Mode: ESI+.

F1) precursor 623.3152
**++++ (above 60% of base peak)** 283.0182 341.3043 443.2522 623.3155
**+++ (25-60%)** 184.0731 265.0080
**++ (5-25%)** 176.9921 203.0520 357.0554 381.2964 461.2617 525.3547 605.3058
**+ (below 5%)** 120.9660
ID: Composition C27H53NaO12P+; not identified further. Class: Glycerophospholipids. It comes off at 6.6 min. Collision energy 27.5.
Annotated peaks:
176.9921: C3H7NaO5P+
203.0520: C6H12NaO6+
265.0080: C6H11NaO8P+
283.0182: C6H13NaO9P+
341.3043: C21H41O3+
357.0554: C9H19NaO11P+
381.2964: C21H42NaO4+
443.2522: C21H41NaO6P+
461.2617: C21H43NaO7P+
605.3058: C27H51NaO11P+
623.3155: C27H53NaO12P+ (precursor)

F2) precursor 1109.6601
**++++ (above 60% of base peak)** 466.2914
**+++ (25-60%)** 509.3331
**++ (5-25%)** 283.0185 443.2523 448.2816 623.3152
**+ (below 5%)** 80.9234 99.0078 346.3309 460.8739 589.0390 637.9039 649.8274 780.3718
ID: Unknown. It comes off at 6.6 min. Collision energy 27.5.

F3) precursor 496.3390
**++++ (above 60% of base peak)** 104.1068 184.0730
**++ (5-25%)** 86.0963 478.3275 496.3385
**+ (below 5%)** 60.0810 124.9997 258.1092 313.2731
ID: [M+H]+ of LPC 16:0, C24H50NO7P (rule-based lipid annotation). It comes off at 6.8 min. Collision energy 27.5.
Annotated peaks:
86.0963: C5H12N+
104.1068: C5H14NO+
478.3275: C24H49NO6P+
496.3385: C24H51NO7P+ (precursor)

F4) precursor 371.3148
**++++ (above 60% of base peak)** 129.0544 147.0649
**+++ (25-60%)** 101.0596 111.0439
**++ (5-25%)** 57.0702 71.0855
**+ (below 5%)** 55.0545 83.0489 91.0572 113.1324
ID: [M+H]+ of Di(2-ethylhexyl) adipate (C22H42O4); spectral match. C(CCCC(=O)OCC(CC)CCCC)C(=O)OCC(CC)CCCC. Class: Lipids and lipid-like molecules / Fatty Acyls. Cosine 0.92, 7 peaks. It comes off at 6.7 min. Collision energy 27.5.
Annotated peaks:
55.0545: C4H7+
57.0702: C4H9+ (piece *CCCC)
71.0855: C5H11+
101.0596: C5H9O2+
111.0439: C6H7O2+
129.0544: C6H9O3+
147.0649: C6H11O4+

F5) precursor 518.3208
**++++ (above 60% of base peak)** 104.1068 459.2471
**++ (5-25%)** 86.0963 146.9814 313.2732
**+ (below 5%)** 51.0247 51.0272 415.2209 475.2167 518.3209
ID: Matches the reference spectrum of LPC 16:0: C24H50NO7P, ion [M+Na]+. Branching and the place of the chain on the backbone are not determined. Compound class: lysophosphatidylcholine. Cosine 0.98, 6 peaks. It comes off at 6.6 min. Collision energy 27.5.
Annotated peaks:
86.0963: C5H12N+
104.1068: C5H14NO+
146.9814: C2H5NaO4P+
313.2732: C19H37O3+
415.2209: C19H37NaO6P+
459.2471: C21H41NaO7P+
518.3209: C24H50NNaO7P+ (precursor)

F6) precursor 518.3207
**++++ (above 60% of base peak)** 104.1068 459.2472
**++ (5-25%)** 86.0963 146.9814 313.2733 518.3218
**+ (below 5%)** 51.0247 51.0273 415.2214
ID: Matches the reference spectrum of LPC 16:0: C24H50NO7P, ion [M+Na]+. Branching and the place of the chain on the backbone are not determined. Class: lysophosphatidylcholine. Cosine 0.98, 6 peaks. It comes off at 6.8 min. Collision energy 27.5.
Annotated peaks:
86.0963: C5H12N+
104.1068: C5H14NO+
146.9814: C2H5NaO4P+
313.2733: C19H37O3+
415.2214: C19H37NaO6P+
459.2472: C21H41NaO7P+
518.3218: C24H50NNaO7P+ (precursor)

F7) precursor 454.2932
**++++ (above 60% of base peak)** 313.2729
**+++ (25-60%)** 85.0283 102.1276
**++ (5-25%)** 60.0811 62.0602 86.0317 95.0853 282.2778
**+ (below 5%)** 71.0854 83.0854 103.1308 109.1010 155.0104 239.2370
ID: Lipid: LPE 16:0 (C21H44NO7P, [M+H]+). The spectrum gives chain length, not branching or attachment site. It comes off at 6.7 min. Collision energy 27.5.
Annotated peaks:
62.0602: C2H8NO+
83.0854: C6H11+
85.0283: C4H5O2+
95.0853: C7H11+
102.1276: C6H16N+
155.0104: C3H8O5P+
282.2778: C18H36NO+
313.2729: C19H37O3+

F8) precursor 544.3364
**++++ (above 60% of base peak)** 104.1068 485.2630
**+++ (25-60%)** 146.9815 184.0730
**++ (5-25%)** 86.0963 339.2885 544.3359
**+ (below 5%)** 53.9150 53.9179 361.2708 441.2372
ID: LPC 18:1, C26H52NO7P, [M+Na]+ (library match). Double-bond position and branching are not determined. Class: lysophosphatidylcholine. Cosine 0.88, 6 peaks. It comes off at 6.6 min. Collision energy 27.5.
Annotated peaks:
86.0963: C5H12N+
104.1068: C5H14NO+
146.9815: C2H5NaO4P+
339.2885: C21H39O3+
441.2372: C21H39NaO6P+
485.2630: C23H43NaO7P+
544.3359: C26H52NNaO7P+ (precursor)

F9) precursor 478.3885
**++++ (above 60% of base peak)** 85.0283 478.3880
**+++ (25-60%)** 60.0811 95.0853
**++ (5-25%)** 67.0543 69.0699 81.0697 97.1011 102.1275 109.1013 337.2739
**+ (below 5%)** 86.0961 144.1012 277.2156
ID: Composition C29H52NO4+; not identified further. Class: Fatty Acyls. It comes off at 6.7 min. Collision energy 27.5.
Annotated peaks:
60.0811: C3H10N+
67.0543: C5H7+
69.0699: C5H9+
81.0697: C6H9+
85.0283: C4H5O2+
86.0961: C5H12N+
95.0853: C7H11+
97.1011: C7H13+
102.1275: C6H16N+
109.1013: C8H13+
144.1012: C7H14NO2+
277.2156: C18H29O2+
337.2739: C21H37O3+
478.3880: C29H52NO4+ (precursor)

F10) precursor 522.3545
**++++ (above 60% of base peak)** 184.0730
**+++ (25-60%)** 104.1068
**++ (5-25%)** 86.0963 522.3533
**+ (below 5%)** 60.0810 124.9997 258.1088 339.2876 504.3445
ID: Lipid: LPC 18:1 (C26H52NO7P, [M+H]+). It comes off at 6.8 min. Collision energy 27.5.
Annotated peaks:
86.0963: C5H12N+
104.1068: C5H14NO+
504.3445: C26H51NO6P+
522.3533: C26H53NO7P+ (precursor)

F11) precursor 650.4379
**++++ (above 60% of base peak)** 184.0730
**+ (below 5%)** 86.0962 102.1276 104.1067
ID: Composition C33H65NO9P+; not identified further. Class: Glycerophospholipids. It comes off at 6.8 min. Collision energy 27.5.

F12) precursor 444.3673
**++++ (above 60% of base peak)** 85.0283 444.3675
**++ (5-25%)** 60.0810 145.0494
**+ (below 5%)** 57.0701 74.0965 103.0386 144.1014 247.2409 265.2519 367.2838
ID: acylcarnitine; CAR 18:0;O; C25H49NO5; [M+H]+. It comes off at 6.6 min. Collision energy 27.5.
Annotated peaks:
60.0810: C3H10N+
85.0283: C4H5O2+
103.0386: C4H7O3+
145.0494: C6H9O4+
444.3675: C25H50NO5+ (precursor)

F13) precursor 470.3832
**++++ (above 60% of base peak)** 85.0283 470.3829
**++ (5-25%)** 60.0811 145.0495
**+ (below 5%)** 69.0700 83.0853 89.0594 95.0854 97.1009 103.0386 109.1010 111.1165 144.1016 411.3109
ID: acylcarnitine; CAR 20:1;O; C27H51NO5; [M+H]+. It comes off at 6.8 min. Collision energy 27.5.
Annotated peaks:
60.0811: C3H10N+
83.0853: C6H11+
85.0283: C4H5O2+
145.0495: C6H9O4+
470.3829: C27H52NO5+ (precursor)

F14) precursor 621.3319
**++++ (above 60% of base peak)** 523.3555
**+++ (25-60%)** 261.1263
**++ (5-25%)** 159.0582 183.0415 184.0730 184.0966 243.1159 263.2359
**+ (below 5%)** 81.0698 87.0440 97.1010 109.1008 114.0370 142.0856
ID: C29H54N2O8PS+; most likely C29H53N2O8PS as [M+H]+. No structure assigned. Class: Carboxylic acids and derivatives. It comes off at 6.5 min. Collision energy 27.5.
Ranked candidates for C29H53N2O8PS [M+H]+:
CCCCCC=CCC=CCCCCCCCC(=O)SCCNC(=O)CCNC(=O)C(O)C(C)(C)COP(=O)(O)O 0.48
other 0.52
Annotated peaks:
114.0370: C5H8NS+
142.0856: C7H12NO2+
159.0582: C6H11N2OS+
183.0415: C5H12O5P+
184.0966: C9H14NO3+
263.2359: C18H31O+
523.3555: C29H51N2O4S+

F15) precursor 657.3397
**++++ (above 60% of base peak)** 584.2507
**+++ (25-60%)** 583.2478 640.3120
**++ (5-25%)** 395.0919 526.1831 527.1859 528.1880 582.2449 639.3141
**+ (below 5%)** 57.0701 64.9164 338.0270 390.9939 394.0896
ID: Unknown. It comes off at 6.7 min. Collision energy 27.5.

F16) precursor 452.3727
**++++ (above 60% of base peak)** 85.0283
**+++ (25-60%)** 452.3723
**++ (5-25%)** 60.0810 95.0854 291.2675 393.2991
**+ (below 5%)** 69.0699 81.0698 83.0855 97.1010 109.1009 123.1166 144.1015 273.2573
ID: acylcarnitine; CAR 20:2; C27H49NO4; [M+H]+. It comes off at 6.9 min. Collision energy 27.5.
Annotated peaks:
60.0810: C3H10N+
81.0698: C6H9+
85.0283: C4H5O2+
95.0854: C7H11+
291.2675: C20H35O+
393.2991: C24H41O4+
452.3723: C27H50NO4+ (precursor)

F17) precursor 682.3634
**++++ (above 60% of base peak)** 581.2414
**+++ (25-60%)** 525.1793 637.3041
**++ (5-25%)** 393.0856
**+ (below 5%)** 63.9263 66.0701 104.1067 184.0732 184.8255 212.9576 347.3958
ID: Unassigned. It comes off at 6.6 min. Collision energy 27.5.

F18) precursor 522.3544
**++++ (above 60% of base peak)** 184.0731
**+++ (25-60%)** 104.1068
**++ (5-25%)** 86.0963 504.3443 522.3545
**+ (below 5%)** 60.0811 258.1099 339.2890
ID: Lipid: LPC 18:1 (C26H52NO7P, [M+H]+). It comes off at 6.6 min. Collision energy 27.5.
Annotated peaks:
86.0963: C5H12N+
104.1068: C5H14NO+
504.3443: C26H51NO6P+
522.3545: C26H53NO7P+ (precursor)

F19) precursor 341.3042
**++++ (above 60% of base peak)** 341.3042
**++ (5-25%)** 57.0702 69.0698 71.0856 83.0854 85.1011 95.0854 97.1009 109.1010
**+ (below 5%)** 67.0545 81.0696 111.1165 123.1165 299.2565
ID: Composition C21H41O3+; not identified further. Class: Glycerolipids. May be an in-source fragment. It comes off at 6.7 min. Collision energy 27.5.
Annotated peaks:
57.0702: C4H9+
67.0545: C5H7+
69.0698: C5H9+
71.0856: C5H11+
81.0696: C6H9+
83.0854: C6H11+
85.1011: C6H13+
95.0854: C7H11+
97.1009: C7H13+
109.1010: C8H13+
111.1165: C8H15+
123.1165: C9H15+
299.2565: C18H35O3+
341.3042: C21H41O3+ (precursor)

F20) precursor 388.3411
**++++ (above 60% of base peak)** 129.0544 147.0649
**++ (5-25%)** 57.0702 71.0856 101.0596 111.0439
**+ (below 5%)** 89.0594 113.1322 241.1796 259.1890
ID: Composition C22H46NO4+; not identified further. Class: Fatty Acyls. It comes off at 6.6 min. Collision energy 27.5.
Annotated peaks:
57.0702: C4H9+
71.0856: C5H11+
101.0596: C5H9O2+
111.0439: C6H7O2+
129.0544: C6H9O3+
147.0649: C6H11O4+

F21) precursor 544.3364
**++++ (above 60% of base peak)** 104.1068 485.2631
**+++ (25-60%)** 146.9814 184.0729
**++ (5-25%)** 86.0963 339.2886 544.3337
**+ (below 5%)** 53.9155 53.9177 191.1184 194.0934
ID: LPC 18:1, C26H52NO7P, [M+Na]+ (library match). Belongs to lysophosphatidylcholine. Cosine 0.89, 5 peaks. It comes off at 6.8 min. Collision energy 27.5.
Annotated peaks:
86.0963: C5H12N+
104.1068: C5H14NO+
146.9814: C2H5NaO4P+
339.2886: C21H39O3+
485.2631: C23H43NaO7P+
544.3337: C26H52NNaO7P+ (precursor)

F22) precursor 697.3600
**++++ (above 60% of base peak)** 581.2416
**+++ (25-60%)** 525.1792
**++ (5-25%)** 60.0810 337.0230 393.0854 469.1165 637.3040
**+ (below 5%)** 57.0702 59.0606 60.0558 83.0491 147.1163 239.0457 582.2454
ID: No confident match or formula. It comes off at 6.7 min. Collision energy 27.5.

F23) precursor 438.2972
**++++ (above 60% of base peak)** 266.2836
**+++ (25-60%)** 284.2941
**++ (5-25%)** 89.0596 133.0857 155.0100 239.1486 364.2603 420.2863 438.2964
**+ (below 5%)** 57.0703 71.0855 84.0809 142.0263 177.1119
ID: C21H44NO6P, seen as [M+H]+: LPE O-16:1. Compound class: ether lysophosphatidylethanolamine. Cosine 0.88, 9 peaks. It comes off at 6.8 min. Collision energy 27.5.
Annotated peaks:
84.0809: C5H10N+
142.0263: C2H9NO4P+
155.0100: C3H8O5P+
266.2836: C18H36N+
284.2941: C18H38NO+
364.2603: C18H39NO4P+
420.2863: C21H43NO5P+
438.2964: C21H45NO6P+ (precursor)

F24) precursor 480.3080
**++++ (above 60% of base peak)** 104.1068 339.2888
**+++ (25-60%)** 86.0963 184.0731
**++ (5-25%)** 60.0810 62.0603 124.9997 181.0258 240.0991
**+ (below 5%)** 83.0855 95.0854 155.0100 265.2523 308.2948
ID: Composition C23H47NO7P+; not identified further. Class: Glycerophospholipids. It comes off at 6.8 min. Collision energy 27.5.
Annotated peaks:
60.0810: C3H10N+
62.0603: C2H8NO+
86.0963: C5H12N+
104.1068: C5H14NO+
124.9997: C2H6O4P+
181.0258: C5H10O5P+
240.0991: C8H19NO5P+
339.2888: C21H39O3+

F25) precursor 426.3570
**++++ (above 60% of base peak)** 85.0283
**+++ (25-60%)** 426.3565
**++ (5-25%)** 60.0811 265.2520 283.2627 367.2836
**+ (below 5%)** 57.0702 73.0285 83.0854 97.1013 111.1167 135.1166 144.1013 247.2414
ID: Composition C25H48NO4+; not identified further. Class: Fatty Acyls. It comes off at 6.9 min. Collision energy 27.5.
Annotated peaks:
60.0811: C3H10N+
85.0283: C4H5O2+
265.2520: C18H33O+
283.2627: C18H35O2+
367.2836: C22H39O4+
426.3565: C25H48NO4+ (precursor)

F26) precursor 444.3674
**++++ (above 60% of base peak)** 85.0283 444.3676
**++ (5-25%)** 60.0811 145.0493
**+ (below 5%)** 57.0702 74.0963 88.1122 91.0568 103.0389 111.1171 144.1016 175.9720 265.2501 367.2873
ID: Fragments are those of a acylcarnitine. Mass fits CAR 18:0;O, C25H49NO5, as [M+H]+. Only the carbons, unsaturation and extra oxygens of the chain are known. It comes off at 6.8 min. Collision energy 27.5.
Annotated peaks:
60.0811: C3H10N+
85.0283: C4H5O2+
103.0389: C4H7O3+
145.0493: C6H9O4+
444.3676: C25H50NO5+ (precursor)

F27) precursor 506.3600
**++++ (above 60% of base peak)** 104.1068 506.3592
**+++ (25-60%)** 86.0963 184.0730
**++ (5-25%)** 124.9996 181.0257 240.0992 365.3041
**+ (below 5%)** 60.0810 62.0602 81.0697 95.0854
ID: Lipid LPC O-18:2 (C26H52NO6P, [M+H]+); chains and positions are not fixed. It comes off at 6.9 min. Collision energy 27.5.
Annotated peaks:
60.0810: C3H10N+
86.0963: C5H12N+
104.1068: C5H14NO+
124.9996: C2H6O4P+
181.0257: C5H10O5P+
240.0992: C8H19NO5P+
365.3041: C23H41O3+
506.3592: C26H53NO6P+ (precursor)

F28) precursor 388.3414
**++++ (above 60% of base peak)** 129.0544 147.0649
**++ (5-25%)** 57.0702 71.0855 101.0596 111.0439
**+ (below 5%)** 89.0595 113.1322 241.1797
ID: Composition C22H46NO4+; not identified further. Class: Fatty Acyls. It comes off at 6.8 min. Collision energy 27.5.
Annotated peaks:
57.0702: C4H9+
71.0855: C5H11+
101.0596: C5H9O2+
111.0439: C6H7O2+
129.0544: C6H9O3+
147.0649: C6H11O4+

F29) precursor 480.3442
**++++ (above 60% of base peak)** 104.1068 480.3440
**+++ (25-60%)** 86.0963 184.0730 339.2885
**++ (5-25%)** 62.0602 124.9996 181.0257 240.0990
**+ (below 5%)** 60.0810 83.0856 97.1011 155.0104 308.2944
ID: C24H51NO6P+; most likely C24H50NO6P as [M+H]+. No structure assigned. Class: Glycerophospholipids. It comes off at 6.9 min. Collision energy 27.5.
Annotated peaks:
60.0810: C3H10N+
62.0602: C2H8NO+
86.0963: C5H12N+
104.1068: C5H14NO+
124.9996: C2H6O4P+
181.0257: C5H10O5P+
240.0990: C8H19NO5P+
308.2944: C20H38NO+
339.2885: C21H39O3+
480.3440: C24H51NO6P+ (precursor)

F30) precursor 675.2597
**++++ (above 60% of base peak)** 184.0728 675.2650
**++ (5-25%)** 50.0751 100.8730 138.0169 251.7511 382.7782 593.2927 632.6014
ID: No confident match or formula. It comes off at 6.6 min. Collision energy 27.5.

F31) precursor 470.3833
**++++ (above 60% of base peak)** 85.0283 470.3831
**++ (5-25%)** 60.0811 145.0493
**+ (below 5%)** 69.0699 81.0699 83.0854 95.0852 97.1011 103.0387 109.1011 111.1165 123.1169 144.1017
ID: acylcarnitine; CAR 20:1;O; C27H51NO5; [M+H]+. It comes off at 6.6 min. Collision energy 27.5.
Annotated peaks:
60.0811: C3H10N+
85.0283: C4H5O2+
144.1017: C7H14NO2+
145.0493: C6H9O4+
470.3831: C27H52NO5+ (precursor)

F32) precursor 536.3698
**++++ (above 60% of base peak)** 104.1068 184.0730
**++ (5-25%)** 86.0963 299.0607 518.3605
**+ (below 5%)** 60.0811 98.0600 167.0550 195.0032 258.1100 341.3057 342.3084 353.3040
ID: lysophosphatidylcholine; LPC 19:1; C27H54NO7P; [M+H]+. It comes off at 6.8 min. Collision energy 27.5.
Annotated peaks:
86.0963: C5H12N+
104.1068: C5H14NO+
518.3605: C27H53NO6P+

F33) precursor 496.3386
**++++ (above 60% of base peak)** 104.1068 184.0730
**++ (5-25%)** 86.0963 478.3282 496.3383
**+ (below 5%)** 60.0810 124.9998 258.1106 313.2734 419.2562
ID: lysophosphatidylcholine; LPC 16:0; C24H50NO7P; [M+H]+. The spectrum gives chain length, not branching or attachment site. It comes off at 6.6 min. Collision energy 27.5.
Annotated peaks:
86.0963: C5H12N+
104.1068: C5H14NO+
478.3282: C24H49NO6P+
496.3383: C24H51NO7P+ (precursor)

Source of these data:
MS platform: Thermo Q Exactive Orbitrap
Study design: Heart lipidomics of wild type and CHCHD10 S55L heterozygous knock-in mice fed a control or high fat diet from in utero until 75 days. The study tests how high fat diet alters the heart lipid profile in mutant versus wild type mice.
Sample: method: positive mode; run type: pooled QC; chromatography: Reversed phase; Imtakt Cadenza CD-C18 (150 x 2.1mm, 3um); genotype: WT; sample source: Heart
Project: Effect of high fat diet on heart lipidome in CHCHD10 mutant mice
